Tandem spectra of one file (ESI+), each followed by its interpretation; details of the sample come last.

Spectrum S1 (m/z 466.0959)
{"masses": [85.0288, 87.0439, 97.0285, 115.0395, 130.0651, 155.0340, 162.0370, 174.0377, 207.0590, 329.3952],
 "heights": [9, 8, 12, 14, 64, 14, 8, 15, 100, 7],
 "ion": ["C4H5O2+", "C4H7O2+", "C5H5O2+", "C5H7O3+", "C9H8N+", "C7H7O4+", "C9H8NS+", "C10H8NS+", "C10H11N2OS+", ""]}
Assignment: Likely formula C16H20N2O9S2 ([M+NH4]+, ion C16H24N3O9S2+). Class: Organooxygen compounds. It comes off at 44 s.
Structure candidates for C16H20N2O9S2 [M+NH4]+, most likely first: Indolylmethyl glucosinolate, O=S(=O)(O)ON=C(Cc1c[nH]c2ccccc12)SC1OC(CO)C(O)C(O)C1O (30%); O=S(=O)(O)ON=C(Cc1cc2ccccc2[nH]1)SC1OC(CO)C(O)C(O)C1O (5%); not listed (65%)

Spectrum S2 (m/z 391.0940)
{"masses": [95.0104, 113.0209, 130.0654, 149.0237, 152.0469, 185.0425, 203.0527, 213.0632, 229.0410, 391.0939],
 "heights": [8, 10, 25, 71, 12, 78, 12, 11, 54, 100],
 "ion": ["C3H4NaO2+", "C3H6NaO3+", "C9H8N+", "C8H5O3+", "C9H7NNa+", "", "", "C10H10N2NaO2+ loss of C6H10O4S", "C10H10N2NaOS+ loss of C6H10O5", "C16H20N2NaO6S+ precursor"]}
Assignment: Likely formula C16H20N2O6S ([M+Na]+, ion C16H20N2NaO6S+). It comes off at 53 s.
Structure candidates for C16H20N2O6S [M+Na]+, most likely first: 3-Indolylmethyldesulfoglucosinolate, OCC1OC(SC(Cc2c[nH]c3ccccc23)=NO)C(O)C(O)C1O (53%); OCC1OC(ON=C(S)Cc2c[nH]c3ccccc23)C(O)C(O)C1O (in silico) (3%); not listed (44%)

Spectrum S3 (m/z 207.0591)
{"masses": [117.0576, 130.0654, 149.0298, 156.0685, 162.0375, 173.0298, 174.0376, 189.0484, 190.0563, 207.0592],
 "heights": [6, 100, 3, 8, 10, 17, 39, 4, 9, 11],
 "ion": ["", "C9H8N+ loss of CH3NOS", "", "", "C9H8NS+ loss of CH3NO", "C10H7NS+•", "", "", "", "C10H11N2OS+ precursor"]}
Assignment: Composition C10H11N2OS+; not identified further. Class: Indoles and derivatives. It comes off at 61 s.

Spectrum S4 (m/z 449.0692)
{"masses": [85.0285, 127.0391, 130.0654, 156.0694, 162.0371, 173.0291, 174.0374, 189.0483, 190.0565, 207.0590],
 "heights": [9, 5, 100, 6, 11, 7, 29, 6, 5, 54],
 "ion": ["C4H5O2+", "C6H7O3+", "C9H8N+ indolylmethyl (quinolinium)", "", "C9H8NS+", "C3H9O8+", "C10H8NS+", "C10H9N2S+", "", "C10H11N2OS+"]}
Assignment: [M+H]+, C16H20N2O9S2, O=S(=O)(O)ON=C(Cc1c[nH]c2ccccc12)SC1OC(CO)C(O)C(O)C1O, Indolylmethyl glucosinolate [level 2]. Compound class: Organic oxygen compounds / Organooxygen compounds. It comes off at 62 s.

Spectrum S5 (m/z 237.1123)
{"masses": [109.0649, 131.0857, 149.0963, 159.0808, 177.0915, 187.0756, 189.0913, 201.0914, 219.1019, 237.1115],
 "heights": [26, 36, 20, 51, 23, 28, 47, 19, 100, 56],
 "ion": ["C7H9O+ loss of C6H8O3", "C10H11+ loss of C3H6O4", "C10H13O+ loss of C3H4O3", "C11H11O+ loss of C2H6O3", "C11H13O2+ loss of C2H4O2", "C12H11O2+ loss of CH6O2", "C12H13O2+ loss of CH4O2", "C13H13O2+ loss of 2 H2O", "C13H15O3+ loss of H2O", "C13H17O4+ precursor"]}
Assignment: Likely formula C13H16O4 ([M+H]+, ion C13H17O4+). It comes off at 164 s.

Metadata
Species named by the depositors: Homo sapiens
Acquired on: Q Exactive
Preparation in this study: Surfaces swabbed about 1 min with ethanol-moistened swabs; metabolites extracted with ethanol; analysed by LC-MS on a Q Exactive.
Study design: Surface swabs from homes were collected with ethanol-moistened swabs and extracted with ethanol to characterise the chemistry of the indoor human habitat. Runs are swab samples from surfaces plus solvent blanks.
Setting: house
Material: surface swab
Extract: ethanol
Data set: Homechem LCMS data
Accession: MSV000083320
